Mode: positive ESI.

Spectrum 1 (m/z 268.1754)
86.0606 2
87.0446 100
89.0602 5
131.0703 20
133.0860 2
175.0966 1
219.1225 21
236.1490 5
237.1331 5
Composition C11H26NO6+; not identified further. Estimated probability 1.00. RT = 3.5 min.
Peaks:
- m/z 87.0446 C4H7O2+ (C7H19NO4 lost)
- m/z 89.0602 C4H9O2+ (C7H17NO4 lost)
- m/z 131.0703 C6H11O3+ (C5H15NO3 lost)
- m/z 219.1225 C10H19O5+ (CH7NO lost)
- m/z 236.1490 C10H22NO5+ (CH4O lost)
- m/z 237.1331 C10H21O6+ (CH5N lost)

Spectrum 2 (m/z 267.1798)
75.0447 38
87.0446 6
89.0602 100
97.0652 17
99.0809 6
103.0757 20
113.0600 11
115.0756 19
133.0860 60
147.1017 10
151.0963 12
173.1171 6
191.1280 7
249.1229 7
Likely formula C12H26O6 ([M+H]+, ion C12H27O6+). Estimated probability 0.98. RT = 3.6 min.
Peaks:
- m/z 75.0447 C3H7O2+ (C9H20O4 lost)
- m/z 87.0446 C4H7O2+ (C8H20O4 lost)
- m/z 89.0602 C4H9O2+ (C8H18O4 lost)
- m/z 97.0652 C6H9O+ (C6H18O5 lost)
- m/z 99.0809 C6H11O+ (C6H16O5 lost)
- m/z 103.0757 C5H11O2+ (C7H16O4 lost)
- m/z 113.0600 C6H9O2+ (C6H18O4 lost)
- m/z 115.0756 C6H11O2+ (C6H16O4 lost)
- m/z 133.0860 C6H13O3+ (C6H14O3 lost)
- m/z 147.1017 C7H15O3+ (C5H12O3 lost)
- m/z 151.0963 C6H15O4+ (C6H12O2 lost)
- m/z 173.1171 C9H17O3+ (C3H10O3 lost)
- m/z 191.1280 C9H19O4+ (C3H8O2 lost)

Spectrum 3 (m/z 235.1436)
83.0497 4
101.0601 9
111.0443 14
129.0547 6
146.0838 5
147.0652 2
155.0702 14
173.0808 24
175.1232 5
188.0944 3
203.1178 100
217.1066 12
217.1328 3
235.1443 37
Composition C13H19N2O2+; not identified further. Estimated probability 0.98. RT = 3.6 min.
Peaks:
- m/z 83.0497 C5H7O+ (C8H12N2O lost)
- m/z 101.0601 C5H9O2+ (C8H10N2 lost)
- m/z 111.0443 C6H7O2+ (C7H12N2 lost)
- m/z 175.1232 C11H15N2+ (C2H4O2 lost)
- m/z 203.1178 C12H15N2O+ (CH4O lost)
- m/z 235.1443 C13H19N2O2+ precursor

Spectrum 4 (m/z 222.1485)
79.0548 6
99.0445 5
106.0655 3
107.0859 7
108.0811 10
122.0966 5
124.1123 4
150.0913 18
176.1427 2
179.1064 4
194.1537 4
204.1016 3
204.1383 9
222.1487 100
Composition C13H20NO2+; not identified further. Estimated probability 1.00. RT = 3.6 min.
Peaks:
- m/z 79.0548 C6H7+ (C7H13NO2 lost)
- m/z 99.0445 C5H7O2+ (C8H13N lost)
- m/z 106.0655 C7H8N+ (C6H12O2 lost)
- m/z 107.0859 C8H11+ (C5H9NO2 lost)
- m/z 108.0811 C7H10N+ (C6H10O2 lost)
- m/z 122.0966 C8H12N+ (C5H8O2 lost)
- m/z 124.1123 C8H14N+ (C5H6O2 lost)
- m/z 150.0913 C9H12NO+ (C4H8O lost)
- m/z 179.1064 C11H15O2+ (C2H5N lost)
- m/z 194.1537 C12H20NO+ (CO lost)
- m/z 204.1383 C13H18NO+ (H2O lost)
- m/z 222.1487 C13H20NO2+ precursor

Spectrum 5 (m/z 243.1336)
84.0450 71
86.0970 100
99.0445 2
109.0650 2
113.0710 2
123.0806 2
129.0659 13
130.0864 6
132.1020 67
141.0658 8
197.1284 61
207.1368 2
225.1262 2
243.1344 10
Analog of Pyroglutamylvaline (CC(C)C(NC(=O)C1CCC(=O)N1)C(=O)O); mass difference +14.0157, +CH2. Formula C11H18N2O4, [M+H]+. Suggests one more CH2 (methylated form or homolog). The link is tentative. RT = 3.6 min.
Peaks:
- m/z 84.0450 C4H6NO+ (C7H13NO3 lost)
- m/z 86.0970 C5H12N+ (C6H7NO4 lost)
- m/z 129.0659 C5H9N2O2+ (C6H10O2 lost)
- m/z 130.0864 C6H12NO2+ (C5H7NO2 lost)
- m/z 132.1020 C6H14NO2+ (C5H5NO2 lost)
- m/z 197.1284 C10H17N2O2+ (CH2O2 lost)
- m/z 243.1344 C11H19N2O4+ precursor

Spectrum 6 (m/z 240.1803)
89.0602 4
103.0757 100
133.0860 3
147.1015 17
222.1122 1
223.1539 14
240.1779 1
Tetraglyme, COCCOCCOCCOCCOC; C10H22O5, [M+NH4]+. No standard was run. Likely class: Organooxygen compounds. Estimated probability 0.97. RT = 3.7 min.
Peaks:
- m/z 89.0602 C4H9O2+ from *COCCOC
- m/z 103.0757 C5H11O2+ from *CCOCCOC
- m/z 147.1015 C7H15O3+ from *CCOCCOCCOC
- m/z 223.1539 C10H23O5+ (NH3 lost)
Chance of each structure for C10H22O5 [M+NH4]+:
- 97% Tetraglyme, COCCOCCOCCOCCOC
- 3% not listed

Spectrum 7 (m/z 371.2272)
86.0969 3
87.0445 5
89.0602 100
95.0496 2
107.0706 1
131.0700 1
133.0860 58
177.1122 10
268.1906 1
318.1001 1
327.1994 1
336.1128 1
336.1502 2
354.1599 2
Octaethylene glycol, OCCOCCOCCOCCOCCOCCOCCOCCO; C16H34O9, [M+H]+. No standard was run. Likely class: Organooxygen compounds. Estimated probability 0.92. RT = 3.7 min.
Peaks:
- m/z 87.0445 C4H7O2+
- m/z 89.0602 C4H9O2+ from *CCOCCO
- m/z 133.0860 C6H13O3+ from *CCOCCOCCO
- m/z 177.1122 C8H17O4+ from *CCOCCOCCOCCO
Chance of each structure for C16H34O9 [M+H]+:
- 92% Octaethylene glycol, OCCOCCOCCOCCOCCOCCOCCOCCO
- 8% not listed

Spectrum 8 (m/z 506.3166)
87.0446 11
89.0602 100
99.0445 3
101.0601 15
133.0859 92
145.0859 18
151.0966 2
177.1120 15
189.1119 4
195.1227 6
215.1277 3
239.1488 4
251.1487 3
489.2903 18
Level 3: related to the [M+NH4]+ ion of undecaethylene glycol, OCCOCCOCCOCCOCCOCCOCCOCCOCCOCCOCCO, with -CH2 (-14.0157 Da). Ion C21H48NO12+, neutral C21H44O12. Most simply one CH2 fewer (demethylated form or lower homolog), position undetermined. The formula is firmer than the structure. RT = 3.8 min.
Peaks:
- m/z 87.0446 C4H7O2+
- m/z 89.0602 C4H9O2+
- m/z 133.0859 C6H13O3+
- m/z 177.1120 C8H17O4+
- m/z 489.2903 C21H45O12+ (NH3 lost)

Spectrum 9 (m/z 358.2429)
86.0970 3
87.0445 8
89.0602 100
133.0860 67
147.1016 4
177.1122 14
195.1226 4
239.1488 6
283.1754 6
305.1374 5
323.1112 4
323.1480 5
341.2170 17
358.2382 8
Likely formula C15H32O8 ([M+NH4]+, ion C15H36NO8+). Estimated probability 0.97. RT = 3.8 min.
Peaks:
- m/z 87.0445 C4H7O2+
- m/z 89.0602 C4H9O2+
- m/z 133.0860 C6H13O3+
- m/z 147.1016 C7H15O3+
- m/z 177.1122 C8H17O4+ (C7H19NO4 lost)
- m/z 195.1226 C8H19O5+ (C7H17NO3 lost)
- m/z 239.1488 C10H23O6+ (C5H13NO2 lost)
- m/z 283.1754 C12H27O7+ (C3H9NO lost)
- m/z 341.2170 C15H33O8+ (NH3 lost)
Chance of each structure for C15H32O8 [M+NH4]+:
- 8% COCCOCCOCCOCCOCCOCCOCCO
- 5% OCCCOCCOCCOCCOCCOCCOCCO
- 87% not listed

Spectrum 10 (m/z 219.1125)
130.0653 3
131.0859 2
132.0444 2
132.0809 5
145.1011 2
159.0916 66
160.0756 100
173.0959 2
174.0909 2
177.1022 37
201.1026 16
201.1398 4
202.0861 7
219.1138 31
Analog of C5:0 Serotonin (CCCCC(=O)NCCc1c[nH]c2ccc(O)cc12); mass difference -42.0470, -C3H6. Ion C12H15N2O2+, neutral C12H14N2O2. The scaffold is a hypothesis. RT = 3.8 min.
Peaks:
- m/z 132.0444 C8H6NO+ (C4H9NO lost)
- m/z 132.0809 C9H10N+ (C3H5NO2 lost)
- m/z 159.0916 C10H11N2+ (C2H4O2 lost)
- m/z 160.0756 C10H10NO+ (C2H5NO lost)
- m/z 177.1022 C10H13N2O+ (C2H2O lost)
- m/z 201.1026 C12H13N2O+ (H2O lost)
- m/z 202.0861 C12H12NO2+ (NH3 lost)
- m/z 219.1138 C12H15N2O2+ precursor

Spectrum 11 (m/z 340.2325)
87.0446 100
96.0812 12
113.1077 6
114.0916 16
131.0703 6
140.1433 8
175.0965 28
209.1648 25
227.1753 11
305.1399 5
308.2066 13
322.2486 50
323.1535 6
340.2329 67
Composition C15H34NO7+; not identified further. This ion alone may not settle the call. Estimated probability 0.97. RT = 3.9 min.
Peaks:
- m/z 87.0446 C4H7O2+
- m/z 96.0812 C6H10N+
- m/z 114.0916 C6H12NO+
- m/z 131.0703 C6H11O3+
- m/z 140.1433 C9H18N+
- m/z 175.0965 C8H15O4+ (C7H19NO3 lost)
- m/z 308.2066 C14H30NO6+ (CH4O lost)
- m/z 340.2329 C15H34NO7+ precursor

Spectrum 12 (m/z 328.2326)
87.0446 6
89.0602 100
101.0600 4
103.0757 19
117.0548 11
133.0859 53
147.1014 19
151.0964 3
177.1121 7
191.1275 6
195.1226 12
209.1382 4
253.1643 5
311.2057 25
Likely formula C14H30O7 ([M+NH4]+, ion C14H34NO7+). Likely class: Organooxygen compounds. Estimated probability 1.00. RT = 3.9 min.
Peaks:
- m/z 87.0446 C4H7O2+
- m/z 89.0602 C4H9O2+
- m/z 103.0757 C5H11O2+
- m/z 117.0548 C5H9O3+
- m/z 133.0859 C6H13O3+ (C8H21NO4 lost)
- m/z 147.1014 C7H15O3+ (C7H19NO4 lost)
- m/z 177.1121 C8H17O4+ (C6H17NO3 lost)
- m/z 195.1226 C8H19O5+ (C6H15NO2 lost)
- m/z 209.1382 C9H21O5+ (C5H13NO2 lost)
- m/z 253.1643 C11H25O6+ (C3H9NO lost)
Chance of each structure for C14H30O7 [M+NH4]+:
- 10% OCCCOCCOCCOCCOCCOCCCO
- 5% OCCCOCCCOCCOCCOCCOCCO (in silico)
- 4% CC(O)COC(C)COCCOCCOCCOCCO (in silico)
- 81% not listed

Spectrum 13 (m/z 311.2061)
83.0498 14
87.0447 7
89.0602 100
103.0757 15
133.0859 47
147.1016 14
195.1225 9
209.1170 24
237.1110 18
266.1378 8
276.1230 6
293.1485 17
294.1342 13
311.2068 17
Likely formula C14H30O7 ([M+H]+, ion C14H31O7+). Likely class: Organooxygen compounds. Estimated probability 0.90. RT = 3.9 min.
Peaks:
- m/z 83.0498 C5H7O+
- m/z 87.0447 C4H7O2+
- m/z 89.0602 C4H9O2+
- m/z 103.0757 C5H11O2+
- m/z 133.0859 C6H13O3+ (C8H18O4 lost)
- m/z 147.1016 C7H15O3+ (C7H16O4 lost)
- m/z 195.1225 C8H19O5+ (C6H12O2 lost)
- m/z 209.1170 C12H17O3+ (C2H14O4 lost)
- m/z 311.2068 C14H31O7+ precursor

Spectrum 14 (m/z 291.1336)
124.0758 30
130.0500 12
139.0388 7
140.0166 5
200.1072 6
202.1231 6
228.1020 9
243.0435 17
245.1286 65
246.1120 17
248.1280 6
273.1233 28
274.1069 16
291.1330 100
Composition C15H19N2O4+; not identified further. Estimated probability 1.00. RT = 4.0 min.
Peaks:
- m/z 124.0758 C7H10NO+ (C8H9NO3 lost)
- m/z 130.0500 C5H8NO3+ (C10H11NO lost)
- m/z 139.0388 C7H7O3+ (C8H12N2O lost)
- m/z 200.1072 C13H14NO+ (C2H5NO3 lost)
- m/z 202.1231 C13H16NO+ (C2H3NO3 lost)
- m/z 228.1020 C14H14NO2+ (CH5NO2 lost)
- m/z 245.1286 C14H17N2O2+ (CH2O2 lost)
- m/z 246.1120 C14H16NO3+ (CH3NO lost)
- m/z 248.1280 C14H18NO3+ (HNCO lost)
- m/z 273.1233 C15H17N2O3+ (H2O lost)
- m/z 291.1330 C15H19N2O4+ precursor

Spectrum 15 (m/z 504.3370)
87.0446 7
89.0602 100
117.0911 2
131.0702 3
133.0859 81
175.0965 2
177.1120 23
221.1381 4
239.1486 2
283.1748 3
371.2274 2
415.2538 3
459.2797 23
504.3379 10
Likely formula C22H46O11 ([M+NH4]+, ion C22H50NO11+). Likely class: Organooxygen compounds. Estimated probability 0.94. RT = 4.0 min.
Peaks:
- m/z 87.0446 C4H7O2+
- m/z 89.0602 C4H9O2+
- m/z 133.0859 C6H13O3+
- m/z 177.1120 C8H17O4+
- m/z 459.2797 C20H43O11+ (C2H7N lost)
- m/z 504.3379 C22H50NO11+ precursor
Chance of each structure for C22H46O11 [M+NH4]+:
- 62% CCOCCOCCOCCOCCOCCOCCOCCOCCOCCOCCO
- 3% OCCOCCOCCOCCOCCCCOCCOCCOCCOCCOCCO
- 35% not listed

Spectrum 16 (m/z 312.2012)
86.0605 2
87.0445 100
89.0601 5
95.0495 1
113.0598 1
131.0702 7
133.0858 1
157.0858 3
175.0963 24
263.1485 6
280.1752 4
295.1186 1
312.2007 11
Likely formula C13H26O7 ([M+NH4]+, ion C13H30NO7+). Likely class: Organooxygen compounds. Estimated probability 0.99. RT = 4.1 min.
Peaks:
- m/z 87.0445 C4H7O2+
- m/z 89.0601 C4H9O2+
- m/z 131.0702 C6H11O3+ (C7H19NO4 lost)
- m/z 263.1485 C12H23O6+ (CH7NO lost)
- m/z 280.1752 C12H26NO6+ (CH4O lost)
- m/z 312.2007 C13H30NO7+ precursor
Chance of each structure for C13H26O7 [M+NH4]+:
- 18% COCCOCCOCCOCCOCCOC(C)=O
- 7% 2-methoxy-1,4,7,10,13,16-hexaoxacyclooctadecane, COC1COCCOCCOCCOCCOCCO1
- 3% COCCOCCOCCOCCOCCOCC=O
- 72% not listed

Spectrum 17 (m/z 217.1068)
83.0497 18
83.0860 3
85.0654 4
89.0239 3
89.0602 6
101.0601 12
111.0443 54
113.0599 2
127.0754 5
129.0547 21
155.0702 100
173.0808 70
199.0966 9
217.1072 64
Composition C10H17O5+; not identified further. Estimated probability 0.99. RT = 4.1 min.
Peaks:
- m/z 83.0497 C5H7O+ (C5H10O4 lost)
- m/z 89.0602 C4H9O2+ (C6H8O3 lost)
- m/z 101.0601 C5H9O2+ (C5H8O3 lost)
- m/z 111.0443 C6H7O2+ (C4H10O3 lost)
- m/z 127.0754 C7H11O2+ (C3H6O3 lost)
- m/z 129.0547 C6H9O3+ (C4H8O2 lost)
- m/z 155.0702 C8H11O3+ (C2H6O2 lost)
- m/z 173.0808 C8H13O4+ (C2H4O lost)
- m/z 199.0966 C10H15O4+ (H2O lost)
- m/z 217.1072 C10H17O5+ precursor

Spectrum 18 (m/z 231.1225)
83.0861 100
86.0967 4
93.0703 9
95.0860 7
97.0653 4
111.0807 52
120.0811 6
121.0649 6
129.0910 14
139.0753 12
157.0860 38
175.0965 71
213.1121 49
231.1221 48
Composition C11H19O5+; not identified further. Estimated probability 0.99. RT = 4.1 min.
Peaks:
- m/z 83.0861 C6H11+ (C5H8O5 lost)
- m/z 93.0703 C7H9+ (C4H10O5 lost)
- m/z 95.0860 C7H11+ (C4H8O5 lost)
- m/z 97.0653 C6H9O+ (C5H10O4 lost)
- m/z 111.0807 C7H11O+ (C4H8O4 lost)
- m/z 121.0649 C8H9O+ (C3H10O4 lost)
- m/z 129.0910 C7H13O2+ (C4H6O3 lost)
- m/z 139.0753 C8H11O2+ (C3H8O3 lost)
- m/z 157.0860 C8H13O3+ (C3H6O2 lost)
- m/z 175.0965 C8H15O4+ (C3H4O lost)
- m/z 213.1121 C11H17O4+ (H2O lost)
- m/z 231.1221 C11H19O5+ precursor
Chance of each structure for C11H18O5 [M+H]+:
- 24% 8-(oxiran-2-ylmethoxy)-8-oxooctanoic acid, O=C(O)CCCCCCC(=O)OCC1CO1
- 3% O=C1CCCCCCC(=O)OC(CO)CO1 (in silico)
- 73% not listed

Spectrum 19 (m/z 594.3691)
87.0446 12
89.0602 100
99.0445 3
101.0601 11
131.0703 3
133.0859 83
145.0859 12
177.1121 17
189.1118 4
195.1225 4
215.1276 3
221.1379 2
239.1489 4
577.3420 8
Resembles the [M+NH4]+ spectrum of dodecaethylene glycol (OCCOCCOCCOCCOCCOCCOCCOCCOCCOCCOCCOCCO, m/z 564.3590); the precursor differs by +CH2O. That gives C25H52O14 ([M+NH4]+). The scaffold is a hypothesis. RT = 4.2 min.
Peaks:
- m/z 87.0446 C4H7O2+
- m/z 89.0602 C4H9O2+
- m/z 131.0703 C6H11O3+
- m/z 133.0859 C6H13O3+
- m/z 177.1121 C8H17O4+
- m/z 221.1379 C10H21O5+

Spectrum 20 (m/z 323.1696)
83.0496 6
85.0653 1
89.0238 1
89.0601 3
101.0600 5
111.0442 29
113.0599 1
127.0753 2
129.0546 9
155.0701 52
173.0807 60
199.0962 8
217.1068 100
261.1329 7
Composition C14H27O8+; not identified further. Likely class: Fatty Acyls. Estimated probability 0.98. RT = 4.2 min.
Peaks:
- m/z 83.0496 C5H7O+
- m/z 101.0600 C5H9O2+
- m/z 111.0442 C6H7O2+
- m/z 129.0546 C6H9O3+ (C8H18O5 lost)
- m/z 155.0701 C8H11O3+ (C6H16O5 lost)
- m/z 173.0807 C8H13O4+ (C6H14O4 lost)
- m/z 217.1068 C10H17O5+ (C4H10O3 lost)
- m/z 261.1329 C12H21O6+ (C2H6O2 lost)

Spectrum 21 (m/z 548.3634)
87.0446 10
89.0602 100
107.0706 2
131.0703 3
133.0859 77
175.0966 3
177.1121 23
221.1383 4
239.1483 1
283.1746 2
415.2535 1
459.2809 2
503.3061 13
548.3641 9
Likely formula C24H50O12 ([M+NH4]+, ion C24H54NO12+). Likely class: Organooxygen compounds. Estimated probability 0.95. RT = 4.2 min.
Peaks:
- m/z 87.0446 C4H7O2+
- m/z 89.0602 C4H9O2+
- m/z 133.0859 C6H13O3+
- m/z 177.1121 C8H17O4+
- m/z 221.1383 C10H21O5+
- m/z 503.3061 C22H47O12+ (C2H7N lost)
- m/z 548.3641 C24H54NO12+ precursor
Chance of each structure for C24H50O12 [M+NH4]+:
- 13% CCOCCOCCOCCOCCOCCOCCOCCOCCOCCOCCOCCO (in silico)
- 87% not listed

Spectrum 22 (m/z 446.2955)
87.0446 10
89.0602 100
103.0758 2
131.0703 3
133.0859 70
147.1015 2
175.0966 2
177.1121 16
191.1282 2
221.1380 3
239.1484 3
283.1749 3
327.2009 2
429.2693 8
Likely formula C19H40O10 ([M+NH4]+, ion C19H44NO10+). Estimated probability 0.99. RT = 4.2 min.
Peaks:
- m/z 87.0446 C4H7O2+
- m/z 89.0602 C4H9O2+
- m/z 133.0859 C6H13O3+
- m/z 177.1121 C8H17O4+
- m/z 429.2693 C19H41O10+ (NH3 lost)
Chance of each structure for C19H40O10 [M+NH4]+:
- 27% CC(O)COCCOCCOCCOCCOCCOCCOCCOCCO
- 9% CC(CO)OCCOCCOCCOCCOCCOCCOCCOCCO (in silico)
- 7% nonaethylene glycol monomethyl ether, COCCOCCOCCOCCOCCOCCOCCOCCOCCO
- 4% OCCCOCCOCCOCCOCCOCCOCCOCCOCCO (in silico)
- 53% not listed

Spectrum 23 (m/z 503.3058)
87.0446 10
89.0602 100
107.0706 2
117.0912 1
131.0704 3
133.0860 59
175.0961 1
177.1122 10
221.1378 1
[M+H]+ of undecaethylene glycol (C22H46O12); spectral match. C(COCCOCCOCCOCCOCCO)OCCOCCOCCOCCOCCO. (Organooxygen compounds). RT = 4.2 min.
Peaks:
- m/z 87.0446 C4H7O2+
- m/z 89.0602 C4H9O2+ from *CCOCCO
- m/z 107.0706 C4H11O3+ from *OCCOCCO
- m/z 117.0912 C6H13O2+
- m/z 131.0704 C6H11O3+
- m/z 133.0860 C6H13O3+ from *CCOCCOCCO
- m/z 175.0961 C8H15O4+
- m/z 177.1122 C8H17O4+ from *CCOCCOCCOCCO

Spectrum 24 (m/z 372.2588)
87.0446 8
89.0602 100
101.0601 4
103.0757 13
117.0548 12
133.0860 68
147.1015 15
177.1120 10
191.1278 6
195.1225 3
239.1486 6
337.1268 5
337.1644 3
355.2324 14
Likely formula C16H34O8 ([M+NH4]+, ion C16H38NO8+). Likely class: Organooxygen compounds. Estimated probability 0.98. RT = 4.2 min.
Peaks:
- m/z 87.0446 C4H7O2+
- m/z 89.0602 C4H9O2+
- m/z 103.0757 C5H11O2+
- m/z 117.0548 C5H9O3+
- m/z 133.0860 C6H13O3+
- m/z 147.1015 C7H15O3+
- m/z 177.1120 C8H17O4+ (C8H21NO4 lost)
- m/z 191.1278 C9H19O4+ (C7H19NO4 lost)
- m/z 239.1486 C10H23O6+ (C6H15NO2 lost)
- m/z 355.2324 C16H35O8+ (NH3 lost)

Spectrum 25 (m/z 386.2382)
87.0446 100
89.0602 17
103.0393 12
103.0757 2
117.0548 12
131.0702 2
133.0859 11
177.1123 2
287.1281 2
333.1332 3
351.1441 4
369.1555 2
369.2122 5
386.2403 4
Likely formula C16H32O9 ([M+NH4]+, ion C16H36NO9+). Estimated probability 0.99. RT = 4.3 min.
Peaks:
- m/z 87.0446 C4H7O2+
- m/z 89.0602 C4H9O2+
- m/z 103.0393 C4H7O3+
- m/z 117.0548 C5H9O3+
- m/z 133.0859 C6H13O3+
- m/z 369.2122 C16H33O9+ (NH3 lost)
- m/z 386.2403 C16H36NO9+ precursor
Chance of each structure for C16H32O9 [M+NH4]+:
- 7% CC(=O)OCCOCCOCCOCCOCCOCCOCCO (in silico)
- 3% COC(=O)CCOCCOCCOCCOCCOCCOCCO
- 90% not listed

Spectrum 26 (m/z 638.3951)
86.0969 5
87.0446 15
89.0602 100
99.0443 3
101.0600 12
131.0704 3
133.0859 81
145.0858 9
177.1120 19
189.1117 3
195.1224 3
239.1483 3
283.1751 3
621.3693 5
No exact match. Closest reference: HO-PEG13-OH, OCCOCCOCCOCCOCCOCCOCCOCCOCCOCCOCCOCCOCCO ([M+NH4]+ 608.3852), shifted by +30.0106 (+CH2O). Likely C27H56O15, observed as [M+NH4]+. Treat the relationship as a lead only. RT = 4.3 min.
Peaks:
- m/z 87.0446 C4H7O2+
- m/z 89.0602 C4H9O2+
- m/z 133.0859 C6H13O3+
- m/z 177.1120 C8H17O4+

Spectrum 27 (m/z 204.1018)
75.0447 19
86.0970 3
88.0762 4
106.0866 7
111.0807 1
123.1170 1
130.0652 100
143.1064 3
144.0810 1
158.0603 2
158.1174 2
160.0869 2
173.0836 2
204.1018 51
Composition C12H14NO2+; not identified further. Estimated probability 0.99. RT = 4.4 min.
Peaks:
- m/z 75.0447 C3H7O2+ (C9H7N lost)
- m/z 88.0762 C4H10NO+ (C8H4O lost)
- m/z 130.0652 C9H8N+ (C3H6O2 lost)
- m/z 204.1018 C12H14NO2+ precursor

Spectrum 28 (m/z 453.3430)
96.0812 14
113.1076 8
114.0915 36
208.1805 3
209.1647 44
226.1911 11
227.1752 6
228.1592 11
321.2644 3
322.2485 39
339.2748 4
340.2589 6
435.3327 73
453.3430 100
Composition C24H45N4O4+; not identified further. Likely class: Lactams. Estimated probability 0.99. RT = 4.4 min.
Peaks:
- m/z 96.0812 C6H10N+
- m/z 113.1076 C6H13N2+
- m/z 114.0915 C6H12NO+
- m/z 209.1647 C12H21N2O+
- m/z 226.1911 C12H24N3O+
- m/z 227.1752 C12H23N2O2+
- m/z 228.1592 C12H22NO3+
- m/z 435.3327 C24H43N4O3+ (H2O lost)
- m/z 453.3430 C24H45N4O4+ precursor

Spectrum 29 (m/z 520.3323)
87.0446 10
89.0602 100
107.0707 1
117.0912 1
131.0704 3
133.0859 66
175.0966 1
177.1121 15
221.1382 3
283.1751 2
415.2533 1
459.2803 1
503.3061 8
Putatively undecaethylene glycol (C22H46O12, [M+NH4]+): OCCOCCOCCOCCOCCOCCOCCOCCOCCOCCOCCO. RT = 4.4 min.
Peaks:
- m/z 87.0446 C4H7O2+
- m/z 89.0602 C4H9O2+ from *CCOCCO
- m/z 131.0704 C6H11O3+
- m/z 133.0859 C6H13O3+ from *CCOCCOCCO
- m/z 175.0966 C8H15O4+
- m/z 177.1121 C8H17O4+ from *CCOCCOCCOCCO
- m/z 221.1382 C10H21O5+ from *CCOCCOCCOCCOCCO
- m/z 503.3061 C22H47O12+ (NH3 lost)

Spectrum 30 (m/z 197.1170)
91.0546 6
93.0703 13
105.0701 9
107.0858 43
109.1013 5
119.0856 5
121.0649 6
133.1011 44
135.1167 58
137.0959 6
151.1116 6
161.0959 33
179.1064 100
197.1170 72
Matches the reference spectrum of Loliolide. Formula C11H16O3, ion [M+H]+, structure CC1(C)CC(O)CC2(C)OC(=O)C=C12. Class: Benzofurans. RT = 4.4 min.
Peaks:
- m/z 91.0546 C7H7+ (C4H10O3 lost)
- m/z 93.0703 C7H9+ (C4H8O3 lost)
- m/z 105.0701 C8H9+ (C3H8O3 lost)
- m/z 107.0858 C8H11+ (C3H6O3 lost)
- m/z 109.1013 C8H13+ (C3H4O3 lost)
- m/z 119.0856 C9H11+ (C2H6O3 lost)
- m/z 121.0649 C8H9O+ (C3H8O2 lost)
- m/z 133.1011 C10H13+ (CH2O2 + H2O lost)
- m/z 135.1167 C10H15+ (CH2O3 lost)
- m/z 137.0959 C9H13O+ (C2H4O2 lost)
- m/z 151.1116 C10H15O+ (CH2O2 lost)
- m/z 161.0959 C11H13O+ (2 H2O lost)
- m/z 179.1064 C11H15O2+ (H2O lost)
- m/z 197.1170 C11H17O3+ precursor

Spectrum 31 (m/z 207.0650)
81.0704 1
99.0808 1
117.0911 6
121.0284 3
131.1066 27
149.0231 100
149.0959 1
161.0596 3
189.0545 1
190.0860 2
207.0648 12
Composition C11H11O4+; not identified further. Estimated probability 0.97. RT = 4.4 min.
Peaks:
- m/z 149.0231 C8H5O3+ (C3H6O lost)
- m/z 207.0648 C11H11O4+ precursor

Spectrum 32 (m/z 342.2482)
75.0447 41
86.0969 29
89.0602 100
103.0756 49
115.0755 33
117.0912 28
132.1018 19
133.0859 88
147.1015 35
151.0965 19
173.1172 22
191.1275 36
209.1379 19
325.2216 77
Composition C15H36NO7+; not identified further. Likely class: Organooxygen compounds. Estimated probability 0.94. RT = 4.4 min.
Peaks:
- m/z 75.0447 C3H7O2+
- m/z 89.0602 C4H9O2+
- m/z 103.0756 C5H11O2+
- m/z 115.0755 C6H11O2+
- m/z 117.0912 C6H13O2+
- m/z 133.0859 C6H13O3+
- m/z 147.1015 C7H15O3+ (C8H21NO4 lost)
- m/z 151.0965 C6H15O4+ (C9H21NO3 lost)
- m/z 173.1172 C9H17O3+ (C6H19NO4 lost)
- m/z 209.1379 C9H21O5+ (C6H15NO2 lost)

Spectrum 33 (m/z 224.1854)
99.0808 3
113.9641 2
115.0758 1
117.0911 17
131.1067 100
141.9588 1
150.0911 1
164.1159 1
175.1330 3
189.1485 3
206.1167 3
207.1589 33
Likely formula C10H22O4 ([M+NH4]+, ion C10H26NO4+). Estimated probability 0.99. RT = 4.5 min.
Peaks:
- m/z 117.0911 C6H13O2+ (C4H13NO2 lost)
- m/z 131.1067 C7H15O2+ (C3H11NO2 lost)
- m/z 207.1589 C10H23O4+ (NH3 lost)
Chance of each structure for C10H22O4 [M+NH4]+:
- 8% COCC(C)OCC(C)OCC(C)O
- 7% 3-[3-(3-methoxypropoxy)propoxy]propan-1-ol, COCCCOCCCOCCCO
- 7% 1-[1-(2-methoxypropoxy)propan-2-yloxy]propan-2-ol, COC(C)COCC(C)OCC(C)O
- 3% 1-[2-(2-methoxypropoxy)propoxy]propan-2-ol, COC(C)COC(C)COCC(C)O
- 75% not listed

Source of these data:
Source given for the study: environmental samples
Mass spectrometer: Q Exactive
Preparation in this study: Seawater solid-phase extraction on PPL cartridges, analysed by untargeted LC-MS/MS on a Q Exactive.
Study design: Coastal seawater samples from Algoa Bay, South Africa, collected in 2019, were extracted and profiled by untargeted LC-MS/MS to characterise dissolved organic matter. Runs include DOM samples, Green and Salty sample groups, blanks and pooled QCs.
Extract: PPL solid-phase extraction
Material: coastal sea water DOM
Title: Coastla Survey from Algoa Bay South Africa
